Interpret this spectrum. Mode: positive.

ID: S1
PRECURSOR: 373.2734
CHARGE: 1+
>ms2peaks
m/z=95.085 intensity=26.3 annotation=C7H11+
m/z=105.072 intensity=37.7
m/z=107.088 intensity=29.7
m/z=119.087 intensity=25.7 annotation=C9H11+
m/z=133.100 intensity=29.3 annotation=C10H13+
m/z=145.101 intensity=43.0 annotation=C11H13+
m/z=147.116 intensity=35.6 annotation=C11H15+
m/z=247.934 intensity=34.8
m/z=297.995 intensity=25.5
m/z=355.263 intensity=100.0 annotation=C24H35O2+ loss of H2O
Interpretation: The ion is C24H37O3+. Class: Steroids and steroid derivatives. Estimated probability 1.00. Elutes at 261 s.
Candidates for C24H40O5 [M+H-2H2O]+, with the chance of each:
cholic acid, CC(CCC(=O)O)C1CCC2C3C(O)CC4CC(O)CCC4(C)C3CC(O)C12C, p=18%
3a,7a,14a-(OH)3-5b-cholanic acid, CC(CCC(=O)O)C1CCC2(O)C3C(O)CC4CC(O)CCC4(C)C3CCC12C, p=4%
something else, p=78%

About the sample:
Organisms in the study include: Homo sapiens, Rattus norvegicus
Acquired on: maXis
Preparation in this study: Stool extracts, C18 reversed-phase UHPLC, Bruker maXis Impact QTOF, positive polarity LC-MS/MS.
Material: stool
Method: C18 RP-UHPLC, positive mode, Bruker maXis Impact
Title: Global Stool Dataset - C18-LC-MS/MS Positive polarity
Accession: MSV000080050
